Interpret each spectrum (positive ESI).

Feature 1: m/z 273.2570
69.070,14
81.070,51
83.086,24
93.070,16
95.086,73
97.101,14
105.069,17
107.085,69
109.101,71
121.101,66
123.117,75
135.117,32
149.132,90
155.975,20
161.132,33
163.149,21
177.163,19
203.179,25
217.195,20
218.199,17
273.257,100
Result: Composition C20H33+; not identified further. Estimated probability 1.00. Retention time: 7.9 min.
Peak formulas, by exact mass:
273.257: C20H33+ precursor
217.195: C16H25+ (loss of C4H8)
203.179: C15H23+ (loss of C5H10)
163.149: C12H19+
161.132: C12H17+
149.132: C11H17+
135.117: C10H15+
123.117: C9H15+
121.101: C9H13+
109.101: C8H13+
107.085: C8H11+
105.069: C8H9+
97.101: C7H13+
95.086: C7H11+
93.070: C7H9+
83.086: C6H11+
81.070: C6H9+
69.070: C5H9+

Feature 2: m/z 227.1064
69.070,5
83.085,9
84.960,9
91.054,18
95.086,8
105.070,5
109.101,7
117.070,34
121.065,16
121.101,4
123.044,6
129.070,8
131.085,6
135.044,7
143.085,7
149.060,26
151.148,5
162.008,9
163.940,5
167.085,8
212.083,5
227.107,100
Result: Composition C15H15O2+; not identified further. Estimated probability 0.92. Retention time: 5.5 min.
Peak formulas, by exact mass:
227.107: C15H15O2+ precursor
212.083: C14H12O2+•
167.085: C13H11+ (loss of C2H4O2)
149.060: C9H9O2+ (loss of C6H6)
143.085: C11H11+ (loss of C4H4O2)
135.044: C8H7O2+ (loss of C7H8)
131.085: C10H11+ (loss of C5H4O2)
129.070: C10H9+ (loss of C5H6O2)
123.044: C7H7O2+
121.065: C8H9O+
117.070: C9H9+
105.070: C8H9+
95.086: C7H11+
91.054: C7H7+
69.070: C5H9+

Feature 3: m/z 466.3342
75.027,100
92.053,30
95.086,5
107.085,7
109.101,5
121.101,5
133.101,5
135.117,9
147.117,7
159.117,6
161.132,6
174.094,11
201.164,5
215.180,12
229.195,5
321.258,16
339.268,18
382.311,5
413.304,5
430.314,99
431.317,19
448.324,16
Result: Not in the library, but it fragments like a known compound (CSCCCNC(=O)CCC(C)C1CCC2C3C(O)CC4CC(O)CCC4(C)C3CCC12C) offset by -14.0157 = -CH2. Formula C27H47NO3S, [M+H]+. Most simply one CH2 fewer (demethylated form or lower homolog), position undetermined. The link is tentative. Retention time: 5.9 min.
Peak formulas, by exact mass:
448.324: C27H46NO2S+ (loss of H2O)
430.314: C27H44NOS+ (loss of 2 H2O)
382.311: C26H40NO+ (loss of CH8O2S)
339.268: C24H35O+
321.258: C24H33+
229.195: C17H25+
215.180: C16H23+
201.164: C15H21+
174.094: C8H16NOS+
161.132: C12H17+
159.117: C12H15+
147.117: C11H15+
135.117: C10H15+
133.101: C10H13+
121.101: C9H13+
107.085: C8H11+
92.053: C3H10NS+
75.027: C3H7S+

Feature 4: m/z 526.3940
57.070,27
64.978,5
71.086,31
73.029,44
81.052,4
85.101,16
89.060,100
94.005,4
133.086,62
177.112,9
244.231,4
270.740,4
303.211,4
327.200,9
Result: C26H56NO9+; most likely C26H52O9 as [M+NH4]+. No structure assigned. Likely class: Carboxylic acids and derivatives. Estimated probability 0.96. Retention time: 7.2 min.
Possible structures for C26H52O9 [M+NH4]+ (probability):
CCCCCCCCCCCOCCOCCOCCOCCOCCOCCOCCOC=O (in silico) 9%
CCCCCCCCCCCC(=O)OCCOCCOCCOCCOCCOCCOCCO 6%
something else 85%
Peak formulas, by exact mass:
327.200: C14H31O8+
177.112: C8H17O4+
133.086: C6H13O3+
89.060: C4H9O2+
85.101: C6H13+
73.029: C3H5O2+
71.086: C5H11+
57.070: C4H9+

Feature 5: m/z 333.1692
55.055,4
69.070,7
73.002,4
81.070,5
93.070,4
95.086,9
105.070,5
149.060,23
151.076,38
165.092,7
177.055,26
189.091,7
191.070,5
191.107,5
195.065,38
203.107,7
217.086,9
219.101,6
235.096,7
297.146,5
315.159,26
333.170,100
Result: Composition C19H25O5+; not identified further. Estimated probability 0.99. Retention time: 5.6 min.
Peak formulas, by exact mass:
333.170: C19H25O5+ precursor
315.159: C19H23O4+ (loss of H2O)
235.096: C13H15O4+ (loss of C6H10O)
219.101: C13H15O3+
217.086: C13H13O3+
203.107: C13H15O2+
195.065: C10H11O4+
191.107: C12H15O2+
191.070: C11H11O3+
189.091: C12H13O2+
177.055: C10H9O3+
165.092: C10H13O2+
151.076: C9H11O2+
149.060: C9H9O2+
105.070: C8H9+
95.086: C7H11+
93.070: C7H9+
81.070: C6H9+
69.070: C5H9+
55.055: C4H7+

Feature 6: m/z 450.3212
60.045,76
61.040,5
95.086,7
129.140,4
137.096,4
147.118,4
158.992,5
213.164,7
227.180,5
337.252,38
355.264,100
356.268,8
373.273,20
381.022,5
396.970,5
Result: Ion formula probably C26H44NO5+. Likely class: Steroids and steroid derivatives. Estimated probability 0.78. Retention time: 5.8 min.
Peak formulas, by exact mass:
373.273: C24H37O3+ (loss of C2H7NO2)
355.264: C24H35O2+ (loss of C2H9NO3)
337.252: C24H33O+
227.180: C17H23+
213.164: C16H21+
137.096: C9H13O+
95.086: C7H11+

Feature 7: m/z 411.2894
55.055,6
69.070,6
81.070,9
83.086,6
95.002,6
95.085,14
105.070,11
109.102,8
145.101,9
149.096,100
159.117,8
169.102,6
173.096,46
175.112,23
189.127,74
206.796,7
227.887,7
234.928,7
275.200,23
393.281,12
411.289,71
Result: Composition C27H39O3+; not identified further. Estimated probability 0.99. Retention time: 6.1 min.
Peak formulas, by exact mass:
411.289: C27H39O3+ precursor
275.200: C18H27O2+
189.127: C13H17O+
175.112: C12H15O+
173.096: C12H13O+
169.102: C13H13+
159.117: C12H15+
149.096: C10H13O+
145.101: C11H13+
109.102: C8H13+
105.070: C8H9+
95.085: C7H11+
83.086: C6H11+
81.070: C6H9+
69.070: C5H9+
55.055: C4H7+

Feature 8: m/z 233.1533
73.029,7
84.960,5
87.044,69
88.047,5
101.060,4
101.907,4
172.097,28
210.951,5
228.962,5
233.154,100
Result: Composition C15H21O2+; not identified further. Estimated probability 0.97. Retention time: 6.0 min.
Peak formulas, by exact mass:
233.154: C15H21O2+ precursor
101.060: C5H9O2+
87.044: C4H7O2+
73.029: C3H5O2+

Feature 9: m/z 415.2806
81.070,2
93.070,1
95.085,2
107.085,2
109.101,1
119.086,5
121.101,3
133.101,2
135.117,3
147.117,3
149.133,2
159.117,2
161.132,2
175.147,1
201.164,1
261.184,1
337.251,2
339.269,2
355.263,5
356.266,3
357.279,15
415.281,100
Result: Tentative: Deoxycholic acid (C24H40O4, [M+Na]+), C1(O)CCC2(C)C(CCC3C2CC(O)C2(C)C(C(C)CCC(=O)O)CCC32)C1, or a close isomer. Alternative with the same formula: CC(CCC(=O)O)C1CCC2C3CCC4C(O)C(O)CCC4(C)C3CCC12C. Retention time: 5.7 min.
Peak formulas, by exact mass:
415.281: C24H40NaO4+ precursor
357.279: C24H37O2+ (loss of H3NaO2)
355.263: C24H35O2+ (loss of H5NaO2)
339.269: C24H35O+ (loss of H5NaO3)
337.251: C22H34NaO+ (loss of C2H6O3)
261.184: C17H25O2+
201.164: C15H21+
175.147: C13H19+
161.132: C12H17+
159.117: C12H15+
149.133: C11H17+
147.117: C11H15+
135.117: C10H15+
133.101: C10H13+
121.101: C9H13+
119.086: C9H11+
109.101: C8H13+
107.085: C8H11+
95.085: C7H11+
93.070: C7H9+
81.070: C6H9+

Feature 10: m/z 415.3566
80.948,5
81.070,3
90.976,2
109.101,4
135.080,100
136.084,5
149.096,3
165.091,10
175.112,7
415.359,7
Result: Composition C28H47O2+; not identified further. Estimated probability 0.91. Retention time: 6.6 min.
Peak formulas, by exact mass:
415.359: C28H47O2+ precursor
175.112: C12H15O+
165.091: C10H13O2+
135.080: C9H11O+
109.101: C8H13+

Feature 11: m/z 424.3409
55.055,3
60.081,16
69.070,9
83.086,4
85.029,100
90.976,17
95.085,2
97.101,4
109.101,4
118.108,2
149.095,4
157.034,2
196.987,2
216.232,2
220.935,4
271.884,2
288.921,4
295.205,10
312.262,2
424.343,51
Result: Composition C25H46NO4+; not identified further. Likely class: Fatty Acyls. Estimated probability 1.00. Retention time: 6.3 min.
Peak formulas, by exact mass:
424.343: C25H46NO4+ precursor
149.095: C10H13O+
85.029: C4H5O2+
83.086: C6H11+
69.070: C5H9+
60.081: C3H10N+

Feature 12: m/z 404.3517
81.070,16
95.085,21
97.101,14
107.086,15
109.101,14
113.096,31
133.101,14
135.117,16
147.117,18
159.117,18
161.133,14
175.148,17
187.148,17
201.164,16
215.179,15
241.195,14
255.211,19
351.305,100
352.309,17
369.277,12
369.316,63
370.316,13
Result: Ion formula probably C26H46NO2+. Likely class: Steroids and steroid derivatives. Estimated probability 0.78. Retention time: 5.6 min.
Possible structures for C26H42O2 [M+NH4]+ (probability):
CCC(=O)CCC(C)C1CCC2C3CC=C4CC(O)CCC4(C)C3CCC12C 35%
CC(C)C(=O)CCCC1CCC2C3CC=C4CC(O)CCC4(C)C3CCC12C 5%
CC(=O)CCC(C)C1CCC2C3CC=C4CC(C)(O)CCC4(C)C3CCC12C 5%
something else 55%
Peak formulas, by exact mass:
369.316: C26H41O+ (loss of H2O + NH3)
351.305: C26H39+ (loss of 2 H2O + NH3)
215.179: C16H23+
201.164: C15H21+
187.148: C14H19+
175.148: C13H19+
161.133: C12H17+
159.117: C12H15+
147.117: C11H15+
135.117: C10H15+
133.101: C10H13+
113.096: C7H13O+
109.101: C8H13+
107.086: C8H11+
97.101: C7H13+
95.085: C7H11+
81.070: C6H9+

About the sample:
Species: Mus musculus
MS platform: Q Exactive
Study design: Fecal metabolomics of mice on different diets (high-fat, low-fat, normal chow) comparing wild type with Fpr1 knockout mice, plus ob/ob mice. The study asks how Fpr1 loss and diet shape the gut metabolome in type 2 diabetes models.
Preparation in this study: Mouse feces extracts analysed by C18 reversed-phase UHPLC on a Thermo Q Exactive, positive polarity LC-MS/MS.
Genotype: Fpr1 knockout
Medium: high-fat diet
Material: feces
Study: SEED - Fpr1
